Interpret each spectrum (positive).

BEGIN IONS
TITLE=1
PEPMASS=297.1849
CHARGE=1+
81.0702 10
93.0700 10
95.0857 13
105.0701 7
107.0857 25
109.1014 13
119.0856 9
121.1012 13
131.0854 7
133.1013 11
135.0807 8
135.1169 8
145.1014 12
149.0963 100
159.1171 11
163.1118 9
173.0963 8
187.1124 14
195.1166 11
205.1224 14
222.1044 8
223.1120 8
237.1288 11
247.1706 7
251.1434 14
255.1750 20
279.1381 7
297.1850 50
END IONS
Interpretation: Ion formula C20H25O2+; adduct and structure open. Estimated probability 1.00. It comes off at 9.9 min.
Fragment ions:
m/z 297.1850 C20H25O2+ precursor
m/z 255.1750 C18H23O+
m/z 251.1434 C18H19O+
m/z 223.1120 C16H15O+
m/z 205.1224 C13H17O2+
m/z 195.1166 C15H15+
m/z 187.1124 C13H15O+
m/z 173.0963 C12H13O+
m/z 163.1118 C11H15O+
m/z 159.1171 C12H15+
m/z 149.0963 C10H13O+
m/z 145.1014 C11H13+
m/z 135.1169 C10H15+
m/z 135.0807 C9H11O+
m/z 133.1013 C10H13+
m/z 131.0854 C10H11+
m/z 121.1012 C9H13+
m/z 119.0856 C9H11+
m/z 109.1014 C8H13+
m/z 107.0857 C8H11+
m/z 105.0701 C8H9+
m/z 95.0857 C7H11+
m/z 93.0700 C7H9+
m/z 81.0702 C6H9+

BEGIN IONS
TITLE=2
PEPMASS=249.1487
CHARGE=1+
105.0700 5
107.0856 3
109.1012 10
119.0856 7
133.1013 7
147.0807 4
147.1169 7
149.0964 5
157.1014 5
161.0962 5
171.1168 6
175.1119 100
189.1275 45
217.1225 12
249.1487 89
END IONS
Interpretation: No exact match. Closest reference: Methyl jasmonate, CCC=CCC1C(=O)CCC1CC(=O)OC ([M+H-H2O]+ 207.1380), shifted by +42.0106 (+C2H2O). That gives C15H21O3+. Treat the relationship as a lead only. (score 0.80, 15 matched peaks). It comes off at 9.9 min.
Fragment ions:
m/z 249.1487 C15H21O3+ precursor
m/z 217.1225 C14H17O2+
m/z 189.1275 C13H17O+
m/z 175.1119 C12H15O+
m/z 161.0962 C11H13O+
m/z 157.1014 C12H13+
m/z 149.0964 C10H13O+
m/z 147.1169 C11H15+
m/z 147.0807 C10H11O+
m/z 133.1013 C10H13+
m/z 119.0856 C9H11+
m/z 107.0856 C8H11+
m/z 105.0700 C8H9+

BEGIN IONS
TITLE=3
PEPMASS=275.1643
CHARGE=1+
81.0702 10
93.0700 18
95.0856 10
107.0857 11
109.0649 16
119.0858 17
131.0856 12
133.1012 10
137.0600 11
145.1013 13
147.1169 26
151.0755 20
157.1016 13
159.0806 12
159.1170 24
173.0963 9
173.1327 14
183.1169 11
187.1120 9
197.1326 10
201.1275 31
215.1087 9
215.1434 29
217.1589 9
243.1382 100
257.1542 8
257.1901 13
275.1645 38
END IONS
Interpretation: Ion formula C17H23O3+; adduct and structure open. Estimated probability 1.00. It comes off at 10.0 min.
Fragment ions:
m/z 275.1645 C17H23O3+ precursor
m/z 257.1542 C17H21O2+
m/z 243.1382 C16H19O2+
m/z 217.1589 C15H21O+
m/z 215.1434 C15H19O+
m/z 201.1275 C14H17O+
m/z 197.1326 C15H17+
m/z 187.1120 C13H15O+
m/z 183.1169 C14H15+
m/z 173.1327 C13H17+
m/z 173.0963 C12H13O+
m/z 159.1170 C12H15+
m/z 159.0806 C11H11O+
m/z 157.1016 C12H13+
m/z 151.0755 C9H11O2+
m/z 147.1169 C11H15+
m/z 145.1013 C11H13+
m/z 137.0600 C8H9O2+
m/z 133.1012 C10H13+
m/z 131.0856 C10H11+
m/z 119.0858 C9H11+
m/z 109.0649 C7H9O+
m/z 107.0857 C8H11+
m/z 95.0856 C7H11+
m/z 93.0700 C7H9+
m/z 81.0702 C6H9+

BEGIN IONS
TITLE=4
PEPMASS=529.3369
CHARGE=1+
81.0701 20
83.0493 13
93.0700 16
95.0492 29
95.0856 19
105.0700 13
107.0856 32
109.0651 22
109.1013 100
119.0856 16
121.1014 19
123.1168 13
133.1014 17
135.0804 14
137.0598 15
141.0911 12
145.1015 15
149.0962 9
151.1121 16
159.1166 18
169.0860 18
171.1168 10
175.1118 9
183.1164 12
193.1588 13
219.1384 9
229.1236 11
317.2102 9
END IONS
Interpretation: Ion formula C28H49O9+; adduct and structure open. Another ion of the same compound would help confirm this. Estimated probability 0.94. It comes off at 10.1 min.
Fragment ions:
m/z 219.1384 C14H19O2+
m/z 193.1588 C13H21O+
m/z 183.1164 C14H15+
m/z 175.1118 C12H15O+
m/z 171.1168 C13H15+
m/z 169.0860 C9H13O3+
m/z 159.1166 C12H15+
m/z 151.1121 C10H15O+
m/z 149.0962 C10H13O+
m/z 145.1015 C11H13+
m/z 141.0911 C8H13O2+
m/z 137.0598 C8H9O2+
m/z 135.0804 C9H11O+
m/z 133.1014 C10H13+
m/z 123.1168 C9H15+
m/z 121.1014 C9H13+
m/z 119.0856 C9H11+
m/z 109.1013 C8H13+
m/z 109.0651 C7H9O+
m/z 107.0856 C8H11+
m/z 105.0700 C8H9+
m/z 95.0856 C7H11+
m/z 95.0492 C6H7O+
m/z 93.0700 C7H9+
m/z 83.0493 C5H7O+
m/z 81.0701 C6H9+

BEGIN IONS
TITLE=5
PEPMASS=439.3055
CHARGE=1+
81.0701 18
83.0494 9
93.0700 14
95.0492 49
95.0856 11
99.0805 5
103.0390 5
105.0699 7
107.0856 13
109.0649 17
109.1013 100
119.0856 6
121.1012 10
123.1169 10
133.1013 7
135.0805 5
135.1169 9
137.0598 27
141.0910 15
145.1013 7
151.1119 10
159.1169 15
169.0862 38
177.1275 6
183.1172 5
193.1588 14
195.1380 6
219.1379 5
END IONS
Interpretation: Ion formula C25H43O6+; adduct and structure open. Estimated probability 0.99. It comes off at 10.1 min.
Fragment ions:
m/z 219.1379 C14H19O2+
m/z 195.1380 C12H19O2+
m/z 193.1588 C13H21O+
m/z 183.1172 C14H15+
m/z 177.1275 C12H17O+
m/z 169.0862 C9H13O3+
m/z 159.1169 C12H15+
m/z 151.1119 C10H15O+
m/z 145.1013 C11H13+
m/z 141.0910 C8H13O2+
m/z 137.0598 C8H9O2+
m/z 135.1169 C10H15+
m/z 135.0805 C9H11O+
m/z 133.1013 C10H13+
m/z 123.1169 C9H15+
m/z 121.1012 C9H13+
m/z 119.0856 C9H11+
m/z 109.1013 C8H13+
m/z 109.0649 C7H9O+
m/z 107.0856 C8H11+
m/z 105.0699 C8H9+
m/z 103.0390 C4H7O3+
m/z 99.0805 C6H11O+
m/z 95.0856 C7H11+
m/z 95.0492 C6H7O+
m/z 93.0700 C7H9+
m/z 83.0494 C5H7O+
m/z 81.0701 C6H9+

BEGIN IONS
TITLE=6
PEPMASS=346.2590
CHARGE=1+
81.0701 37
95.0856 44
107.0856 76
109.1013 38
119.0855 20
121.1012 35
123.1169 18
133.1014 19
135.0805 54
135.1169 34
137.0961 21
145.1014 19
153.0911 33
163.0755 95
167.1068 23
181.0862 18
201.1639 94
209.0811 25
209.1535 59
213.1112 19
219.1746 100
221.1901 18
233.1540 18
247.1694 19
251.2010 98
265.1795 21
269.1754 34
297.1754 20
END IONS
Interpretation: Likely formula C18H32O5 ([M+NH4]+, ion C18H36NO5+). Estimated probability 0.96. It comes off at 10.2 min.
Fragment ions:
m/z 269.1754 C15H25O4+
m/z 265.1795 C16H25O3+
m/z 251.2010 C16H27O2+
m/z 247.1694 C16H23O2+
m/z 233.1540 C15H21O2+
m/z 221.1901 C15H25O+
m/z 219.1746 C15H23O+
m/z 201.1639 C15H21+
m/z 181.0862 C10H13O3+
m/z 167.1068 C10H15O2+
m/z 163.0755 C10H11O2+
m/z 153.0911 C9H13O2+
m/z 145.1014 C11H13+
m/z 137.0961 C9H13O+
m/z 135.1169 C10H15+
m/z 135.0805 C9H11O+
m/z 133.1014 C10H13+
m/z 123.1169 C9H15+
m/z 121.1012 C9H13+
m/z 119.0855 C9H11+
m/z 109.1013 C8H13+
m/z 107.0856 C8H11+
m/z 95.0856 C7H11+
m/z 81.0701 C6H9+

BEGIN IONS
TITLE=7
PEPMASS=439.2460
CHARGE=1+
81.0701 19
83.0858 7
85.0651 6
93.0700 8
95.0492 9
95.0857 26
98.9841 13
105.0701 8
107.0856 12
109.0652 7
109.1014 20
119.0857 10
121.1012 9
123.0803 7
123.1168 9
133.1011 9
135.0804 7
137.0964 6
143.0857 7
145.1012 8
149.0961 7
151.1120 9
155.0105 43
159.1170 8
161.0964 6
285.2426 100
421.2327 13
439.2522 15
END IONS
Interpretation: Ion formula C25H36NaO5+; adduct and structure open. Another ion of the same compound would help confirm this. Estimated probability 0.96. It comes off at 10.2 min.
Fragment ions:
m/z 285.2426 C17H33O3+
m/z 161.0964 C11H13O+
m/z 159.1170 C12H15+
m/z 151.1120 C10H15O+
m/z 149.0961 C10H13O+
m/z 145.1012 C11H13+
m/z 143.0857 C11H11+
m/z 137.0964 C9H13O+
m/z 135.0804 C9H11O+
m/z 133.1011 C10H13+
m/z 123.1168 C9H15+
m/z 123.0803 C8H11O+
m/z 121.1012 C9H13+
m/z 119.0857 C9H11+
m/z 109.1014 C8H13+
m/z 109.0652 C7H9O+
m/z 107.0856 C8H11+
m/z 105.0701 C8H9+
m/z 95.0857 C7H11+
m/z 95.0492 C6H7O+
m/z 93.0700 C7H9+
m/z 85.0651 C5H9O+
m/z 83.0858 C6H11+
m/z 81.0701 C6H9+

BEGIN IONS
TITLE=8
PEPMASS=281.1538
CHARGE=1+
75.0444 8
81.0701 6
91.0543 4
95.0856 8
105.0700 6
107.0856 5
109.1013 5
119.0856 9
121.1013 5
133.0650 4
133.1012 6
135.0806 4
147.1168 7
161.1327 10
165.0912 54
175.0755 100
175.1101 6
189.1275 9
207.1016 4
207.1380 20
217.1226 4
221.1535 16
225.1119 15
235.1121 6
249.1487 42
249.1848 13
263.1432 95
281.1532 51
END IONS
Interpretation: Likely formula C19H20O2 ([M+H]+, ion C19H21O2+). Estimated probability 0.83. It comes off at 10.2 min.
Fragment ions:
m/z 281.1532 C19H21O2+ precursor
m/z 263.1432 C19H19O+
m/z 235.1121 C17H15O+
m/z 217.1226 C14H17O2+
m/z 189.1275 C13H17O+
m/z 175.0755 C11H11O2+
m/z 165.0912 C10H13O2+
m/z 161.1327 C12H17+
m/z 147.1168 C11H15+
m/z 135.0806 C9H11O+
m/z 133.1012 C10H13+
m/z 133.0650 C9H9O+
m/z 121.1013 C9H13+
m/z 119.0856 C9H11+
m/z 109.1013 C8H13+
m/z 107.0856 C8H11+
m/z 105.0700 C8H9+
m/z 95.0856 C7H11+
m/z 91.0543 C7H7+
m/z 81.0701 C6H9+
m/z 75.0444 C3H7O2+

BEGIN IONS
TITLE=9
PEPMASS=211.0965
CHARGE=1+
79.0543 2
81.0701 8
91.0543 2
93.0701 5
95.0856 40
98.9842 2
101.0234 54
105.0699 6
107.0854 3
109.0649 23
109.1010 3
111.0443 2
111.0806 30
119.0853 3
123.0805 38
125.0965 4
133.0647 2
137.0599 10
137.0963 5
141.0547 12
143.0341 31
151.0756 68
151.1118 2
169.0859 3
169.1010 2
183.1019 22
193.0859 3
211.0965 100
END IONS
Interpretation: Ion formula C11H15O4+; adduct and structure open. Estimated probability 1.00. It comes off at 10.3 min.
Fragment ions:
m/z 211.0965 C11H15O4+ precursor
m/z 183.1019 C10H15O3+
m/z 151.0756 C9H11O2+
m/z 143.0341 C6H7O4+
m/z 141.0547 C7H9O3+
m/z 137.0963 C9H13O+
m/z 137.0599 C8H9O2+
m/z 125.0965 C8H13O+
m/z 123.0805 C8H11O+
m/z 119.0853 C9H11+
m/z 111.0806 C7H11O+
m/z 109.1010 C8H13+
m/z 109.0649 C7H9O+
m/z 105.0699 C8H9+
m/z 101.0234 C4H5O3+
m/z 95.0856 C7H11+
m/z 93.0701 C7H9+
m/z 81.0701 C6H9+

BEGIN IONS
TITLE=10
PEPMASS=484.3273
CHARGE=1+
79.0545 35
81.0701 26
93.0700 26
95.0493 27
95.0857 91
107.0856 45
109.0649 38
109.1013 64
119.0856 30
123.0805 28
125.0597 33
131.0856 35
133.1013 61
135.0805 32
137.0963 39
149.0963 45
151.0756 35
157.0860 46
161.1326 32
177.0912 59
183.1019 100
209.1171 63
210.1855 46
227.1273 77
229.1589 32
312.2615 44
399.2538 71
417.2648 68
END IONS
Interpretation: Ion formula C26H46NO7+; adduct and structure open. Estimated probability 1.00. It comes off at 10.3 min.
Fragment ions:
m/z 417.2648 C25H37O5+
m/z 399.2538 C25H35O4+
m/z 229.1589 C16H21O+
m/z 227.1273 C12H19O4+
m/z 210.1855 C13H24NO+
m/z 209.1171 C12H17O3+
m/z 183.1019 C10H15O3+
m/z 177.0912 C11H13O2+
m/z 161.1326 C12H17+
m/z 157.0860 C8H13O3+
m/z 151.0756 C9H11O2+
m/z 149.0963 C10H13O+
m/z 137.0963 C9H13O+
m/z 135.0805 C9H11O+
m/z 133.1013 C10H13+
m/z 131.0856 C10H11+
m/z 125.0597 C7H9O2+
m/z 123.0805 C8H11O+
m/z 119.0856 C9H11+
m/z 109.1013 C8H13+
m/z 109.0649 C7H9O+
m/z 107.0856 C8H11+
m/z 95.0857 C7H11+
m/z 95.0493 C6H7O+
m/z 93.0700 C7H9+
m/z 81.0701 C6H9+
m/z 79.0545 C6H7+

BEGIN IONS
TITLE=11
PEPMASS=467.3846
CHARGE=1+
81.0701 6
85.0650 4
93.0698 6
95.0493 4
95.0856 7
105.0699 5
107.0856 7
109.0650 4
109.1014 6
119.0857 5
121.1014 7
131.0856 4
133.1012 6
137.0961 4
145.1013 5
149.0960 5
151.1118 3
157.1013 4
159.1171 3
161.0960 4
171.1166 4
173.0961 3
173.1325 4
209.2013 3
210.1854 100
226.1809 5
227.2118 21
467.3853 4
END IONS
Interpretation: Ion formula C27H51N2O4+; adduct and structure open. Estimated probability 0.98. It comes off at 10.3 min.
Fragment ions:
m/z 467.3853 C27H51N2O4+ precursor
m/z 227.2118 C13H27N2O+
m/z 226.1809 C13H24NO2+
m/z 210.1854 C13H24NO+
m/z 173.1325 C13H17+
m/z 149.0960 C10H13O+
m/z 145.1013 C11H13+
m/z 133.1012 C10H13+
m/z 131.0856 C10H11+
m/z 121.1014 C9H13+
m/z 119.0857 C9H11+
m/z 109.1014 C8H13+
m/z 109.0650 C7H9O+
m/z 107.0856 C8H11+
m/z 105.0699 C8H9+
m/z 95.0856 C7H11+
m/z 93.0698 C7H9+
m/z 81.0701 C6H9+

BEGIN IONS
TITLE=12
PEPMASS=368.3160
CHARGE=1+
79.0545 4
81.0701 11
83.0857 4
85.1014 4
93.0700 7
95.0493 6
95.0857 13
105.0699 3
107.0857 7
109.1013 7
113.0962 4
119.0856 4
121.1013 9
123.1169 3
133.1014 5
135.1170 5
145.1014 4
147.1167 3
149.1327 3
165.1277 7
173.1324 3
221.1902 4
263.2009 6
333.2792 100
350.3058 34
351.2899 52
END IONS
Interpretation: Ion formula C22H42NO3+; adduct and structure open. Estimated probability 1.00. It comes off at 10.3 min.
Fragment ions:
m/z 351.2899 C22H39O3+
m/z 350.3058 C22H40NO2+
m/z 333.2792 C22H37O2+
m/z 221.1902 C15H25O+
m/z 165.1277 C11H17O+
m/z 135.1170 C10H15+
m/z 133.1014 C10H13+
m/z 121.1013 C9H13+
m/z 119.0856 C9H11+
m/z 109.1013 C8H13+
m/z 107.0857 C8H11+
m/z 95.0857 C7H11+
m/z 95.0493 C6H7O+
m/z 93.0700 C7H9+
m/z 85.1014 C6H13+
m/z 83.0857 C6H11+
m/z 81.0701 C6H9+

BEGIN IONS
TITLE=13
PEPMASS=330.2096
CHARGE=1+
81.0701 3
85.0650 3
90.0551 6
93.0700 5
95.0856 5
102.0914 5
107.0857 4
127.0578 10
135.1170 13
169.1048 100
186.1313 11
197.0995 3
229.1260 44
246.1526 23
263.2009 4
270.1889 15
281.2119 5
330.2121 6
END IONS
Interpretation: Likely formula C17H31NO3S ([M+H]+, ion C17H32NO3S+). Estimated probability 0.92. It comes off at 10.4 min.
Fragment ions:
m/z 330.2121 C17H32NO3S+ precursor
m/z 281.2119 C17H29O3+
m/z 270.1889 C15H28NOS+
m/z 263.2009 C17H27O2+
m/z 246.1526 C12H24NO2S+
m/z 229.1260 C12H21O2S+
m/z 186.1313 C10H20NS+
m/z 169.1048 C10H17S+
m/z 135.1170 C10H15+
m/z 127.0578 C7H11S+
m/z 107.0857 C8H11+
m/z 102.0914 C5H12NO+
m/z 95.0856 C7H11+
m/z 93.0700 C7H9+
m/z 90.0551 C3H8NO2+

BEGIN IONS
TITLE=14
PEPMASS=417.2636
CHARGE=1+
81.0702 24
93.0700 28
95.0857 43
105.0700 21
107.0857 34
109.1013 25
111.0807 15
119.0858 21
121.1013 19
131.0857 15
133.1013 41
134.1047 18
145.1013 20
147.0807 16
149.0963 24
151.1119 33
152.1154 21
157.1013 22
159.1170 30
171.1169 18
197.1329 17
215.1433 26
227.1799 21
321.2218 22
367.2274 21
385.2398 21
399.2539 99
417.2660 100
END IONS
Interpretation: Ion formula C25H37O5+; adduct and structure open. Estimated probability 0.99. It comes off at 10.4 min.
Fragment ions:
m/z 417.2660 C25H37O5+ precursor
m/z 399.2539 C25H35O4+
m/z 367.2274 C24H31O3+
m/z 321.2218 C23H29O+
m/z 227.1799 C17H23+
m/z 215.1433 C15H19O+
m/z 197.1329 C15H17+
m/z 171.1169 C13H15+
m/z 159.1170 C12H15+
m/z 157.1013 C12H13+
m/z 151.1119 C10H15O+
m/z 149.0963 C10H13O+
m/z 147.0807 C10H11O+
m/z 145.1013 C11H13+
m/z 133.1013 C10H13+
m/z 131.0857 C10H11+
m/z 121.1013 C9H13+
m/z 119.0858 C9H11+
m/z 111.0807 C7H11O+
m/z 109.1013 C8H13+
m/z 107.0857 C8H11+
m/z 105.0700 C8H9+
m/z 95.0857 C7H11+
m/z 93.0700 C7H9+
m/z 81.0702 C6H9+

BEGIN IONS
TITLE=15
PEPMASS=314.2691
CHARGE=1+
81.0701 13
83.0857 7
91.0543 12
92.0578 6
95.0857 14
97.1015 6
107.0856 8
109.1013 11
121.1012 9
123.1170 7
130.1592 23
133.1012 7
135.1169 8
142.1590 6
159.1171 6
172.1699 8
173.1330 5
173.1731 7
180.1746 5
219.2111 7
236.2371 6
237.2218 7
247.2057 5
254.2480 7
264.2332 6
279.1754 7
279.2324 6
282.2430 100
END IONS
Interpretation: Likely formula C18H35NO3 ([M+H]+, ion C18H36NO3+). Estimated probability 0.94. It comes off at 10.4 min.
Fragment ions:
m/z 282.2430 C17H32NO2+
m/z 279.2324 C18H31O2+
m/z 264.2332 C17H30NO+
m/z 254.2480 C16H32NO+
m/z 247.2057 C17H27O+
m/z 237.2218 C16H29O+
m/z 236.2371 C16H30N+
m/z 219.2111 C16H27+
m/z 180.1746 C12H22N+
m/z 172.1699 C10H22NO+
m/z 159.1171 C12H15+
m/z 142.1590 C9H20N+
m/z 135.1169 C10H15+
m/z 133.1012 C10H13+
m/z 130.1592 C8H20N+
m/z 123.1170 C9H15+
m/z 121.1012 C9H13+
m/z 109.1013 C8H13+
m/z 107.0856 C8H11+
m/z 97.1015 C7H13+
m/z 95.0857 C7H11+
m/z 91.0543 C7H7+
m/z 83.0857 C6H11+
m/z 81.0701 C6H9+

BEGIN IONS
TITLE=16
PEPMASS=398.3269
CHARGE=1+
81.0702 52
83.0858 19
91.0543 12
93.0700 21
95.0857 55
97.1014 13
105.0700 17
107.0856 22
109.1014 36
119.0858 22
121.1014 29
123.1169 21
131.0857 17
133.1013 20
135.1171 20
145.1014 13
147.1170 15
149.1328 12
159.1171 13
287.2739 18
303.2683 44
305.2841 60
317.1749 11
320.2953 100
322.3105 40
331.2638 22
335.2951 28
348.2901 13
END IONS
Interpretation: Ion formula C23H44NO4+; adduct and structure open. Estimated probability 0.99. It comes off at 10.4 min.
Fragment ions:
m/z 348.2901 C22H38NO2+
m/z 335.2951 C22H39O2+
m/z 331.2638 C22H35O2+
m/z 322.3105 C21H40NO+
m/z 320.2953 C21H38NO+
m/z 305.2841 C21H37O+
m/z 303.2683 C21H35O+
m/z 287.2739 C21H35+
m/z 159.1171 C12H15+
m/z 149.1328 C11H17+
m/z 147.1170 C11H15+
m/z 145.1014 C11H13+
m/z 135.1171 C10H15+
m/z 133.1013 C10H13+
m/z 131.0857 C10H11+
m/z 123.1169 C9H15+
m/z 121.1014 C9H13+
m/z 119.0858 C9H11+
m/z 109.1014 C8H13+
m/z 107.0856 C8H11+
m/z 105.0700 C8H9+
m/z 97.1014 C7H13+
m/z 95.0857 C7H11+
m/z 93.0700 C7H9+
m/z 91.0543 C7H7+
m/z 83.0858 C6H11+
m/z 81.0702 C6H9+

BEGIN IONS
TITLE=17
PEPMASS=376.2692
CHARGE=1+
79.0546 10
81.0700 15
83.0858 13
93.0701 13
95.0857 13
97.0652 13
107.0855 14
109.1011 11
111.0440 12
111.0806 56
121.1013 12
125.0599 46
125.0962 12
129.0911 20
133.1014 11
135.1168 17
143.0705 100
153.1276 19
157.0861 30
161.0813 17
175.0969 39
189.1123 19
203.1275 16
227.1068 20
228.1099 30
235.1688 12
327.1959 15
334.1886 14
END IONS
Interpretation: Likely formula C19H34O6 ([M+NH4]+, ion C19H38NO6+). Estimated probability 0.96. It comes off at 10.5 min.
Fragment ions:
m/z 203.1275 C10H19O4+
m/z 189.1123 C9H17O4+
m/z 175.0969 C8H15O4+
m/z 161.0813 C7H13O4+
m/z 157.0861 C8H13O3+
m/z 153.1276 C10H17O+
m/z 143.0705 C7H11O3+
m/z 135.1168 C10H15+
m/z 133.1014 C10H13+
m/z 129.0911 C7H13O2+
m/z 125.0962 C8H13O+
m/z 125.0599 C7H9O2+
m/z 121.1013 C9H13+
m/z 111.0806 C7H11O+
m/z 111.0440 C6H7O2+
m/z 109.1011 C8H13+
m/z 107.0855 C8H11+
m/z 97.0652 C6H9O+
m/z 95.0857 C7H11+
m/z 93.0701 C7H9+
m/z 83.0858 C6H11+
m/z 81.0700 C6H9+
m/z 79.0546 C6H7+

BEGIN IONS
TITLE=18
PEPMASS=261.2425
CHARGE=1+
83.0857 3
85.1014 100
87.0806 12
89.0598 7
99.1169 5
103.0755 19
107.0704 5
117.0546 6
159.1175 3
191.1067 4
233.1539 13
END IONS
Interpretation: Ion formula C15H33O3+; adduct and structure open. Estimated probability 0.94. It comes off at 10.5 min.
Fragment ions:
m/z 107.0704 C4H11O3+
m/z 103.0755 C5H11O2+
m/z 99.1169 C7H15+
m/z 87.0806 C5H11O+
m/z 85.1014 C6H13+

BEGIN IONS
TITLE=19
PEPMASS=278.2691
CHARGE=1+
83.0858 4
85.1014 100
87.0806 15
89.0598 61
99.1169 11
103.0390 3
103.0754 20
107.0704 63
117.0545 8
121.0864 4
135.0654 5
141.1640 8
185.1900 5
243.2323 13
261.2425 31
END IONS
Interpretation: Likely formula C15H32O3 ([M+NH4]+, ion C15H36NO3+). Estimated probability 0.92. It comes off at 10.5 min.
Structure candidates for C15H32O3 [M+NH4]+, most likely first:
40% 2-(2-undecoxyethoxy)ethanol, CCCCCCCCCCCOCCOCCO
5% 2-[2-(9-methyldecoxy)ethoxy]ethanol, CC(C)CCCCCCCCOCCOCCO
55% not listed
Fragment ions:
m/z 261.2425 C15H33O3+
m/z 243.2323 C15H31O2+
m/z 185.1900 C12H25O+
m/z 141.1640 C10H21+
m/z 121.0864 C5H13O3+
m/z 107.0704 C4H11O3+
m/z 103.0754 C5H11O2+
m/z 99.1169 C7H15+
m/z 87.0806 C5H11O+
m/z 85.1014 C6H13+
m/z 83.0858 C6H11+

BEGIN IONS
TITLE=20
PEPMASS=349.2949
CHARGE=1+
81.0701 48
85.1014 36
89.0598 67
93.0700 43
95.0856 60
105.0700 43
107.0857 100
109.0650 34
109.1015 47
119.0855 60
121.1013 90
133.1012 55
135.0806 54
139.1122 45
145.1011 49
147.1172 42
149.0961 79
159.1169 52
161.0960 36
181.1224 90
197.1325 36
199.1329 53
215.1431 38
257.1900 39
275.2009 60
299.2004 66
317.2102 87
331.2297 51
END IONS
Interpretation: Likely formula C19H40O5 ([M+H]+, ion C19H41O5+). Likely class: Organooxygen compounds. Estimated probability 0.95. It comes off at 10.6 min.
Fragment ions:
m/z 181.1224 C11H17O2+
m/z 159.1169 C12H15+
m/z 149.0961 C10H13O+
m/z 147.1172 C11H15+
m/z 145.1011 C11H13+
m/z 139.1122 C9H15O+
m/z 135.0806 C9H11O+
m/z 133.1012 C10H13+
m/z 121.1013 C9H13+
m/z 119.0855 C9H11+
m/z 109.1015 C8H13+
m/z 109.0650 C7H9O+
m/z 107.0857 C8H11+
m/z 105.0700 C8H9+
m/z 95.0856 C7H11+
m/z 93.0700 C7H9+
m/z 85.1014 C6H13+
m/z 81.0701 C6H9+

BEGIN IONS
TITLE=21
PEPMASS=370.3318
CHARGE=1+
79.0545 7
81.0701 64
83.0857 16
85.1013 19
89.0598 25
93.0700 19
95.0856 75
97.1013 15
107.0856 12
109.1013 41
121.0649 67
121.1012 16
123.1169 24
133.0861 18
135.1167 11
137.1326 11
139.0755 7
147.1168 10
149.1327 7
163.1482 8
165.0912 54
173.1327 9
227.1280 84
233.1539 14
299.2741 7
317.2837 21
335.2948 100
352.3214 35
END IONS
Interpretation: Ion formula C22H44NO3+; adduct and structure open. Estimated probability 0.99. It comes off at 10.6 min.
Fragment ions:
m/z 352.3214 C22H42NO2+
m/z 335.2948 C22H39O2+
m/z 317.2837 C22H37O+
m/z 299.2741 C22H35+
m/z 173.1327 C13H17+
m/z 165.0912 C10H13O2+
m/z 163.1482 C12H19+
m/z 149.1327 C11H17+
m/z 147.1168 C11H15+
m/z 139.0755 C8H11O2+
m/z 137.1326 C10H17+
m/z 135.1167 C10H15+
m/z 123.1169 C9H15+
m/z 121.1012 C9H13+
m/z 121.0649 C8H9O+
m/z 109.1013 C8H13+
m/z 107.0856 C8H11+
m/z 97.1013 C7H13+
m/z 95.0856 C7H11+
m/z 93.0700 C7H9+
m/z 85.1013 C6H13+
m/z 83.0857 C6H11+
m/z 81.0701 C6H9+
m/z 79.0545 C6H7+

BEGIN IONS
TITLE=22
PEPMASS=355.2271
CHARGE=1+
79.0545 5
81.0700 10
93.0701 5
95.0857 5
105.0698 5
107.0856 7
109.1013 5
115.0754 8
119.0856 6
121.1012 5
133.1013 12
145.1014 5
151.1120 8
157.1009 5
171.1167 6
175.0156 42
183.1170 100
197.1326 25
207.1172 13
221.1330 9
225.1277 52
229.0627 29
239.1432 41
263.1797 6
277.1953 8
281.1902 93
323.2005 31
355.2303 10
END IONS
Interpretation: Ion formula C23H31O3+; adduct and structure open. Estimated probability 1.00. It comes off at 10.6 min.
Fragment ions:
m/z 355.2303 C23H31O3+ precursor
m/z 323.2005 C22H27O2+
m/z 281.1902 C20H25O+
m/z 277.1953 C21H25+
m/z 263.1797 C20H23+
m/z 239.1432 C17H19O+
m/z 225.1277 C16H17O+
m/z 221.1330 C17H17+
m/z 207.1172 C16H15+
m/z 197.1326 C15H17+
m/z 183.1170 C14H15+
m/z 171.1167 C13H15+
m/z 157.1009 C12H13+
m/z 151.1120 C10H15O+
m/z 145.1014 C11H13+
m/z 133.1013 C10H13+
m/z 121.1012 C9H13+
m/z 119.0856 C9H11+
m/z 115.0754 C6H11O2+
m/z 109.1013 C8H13+
m/z 107.0856 C8H11+
m/z 105.0698 C8H9+
m/z 95.0857 C7H11+
m/z 93.0701 C7H9+
m/z 81.0700 C6H9+
m/z 79.0545 C6H7+

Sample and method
Source given for the study: Ocean Environmental Samples
MS platform: Q Exactive
Study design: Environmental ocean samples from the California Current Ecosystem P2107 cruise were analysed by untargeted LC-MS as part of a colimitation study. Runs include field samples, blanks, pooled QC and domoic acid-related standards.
This injection: method: Q Exactive
Title: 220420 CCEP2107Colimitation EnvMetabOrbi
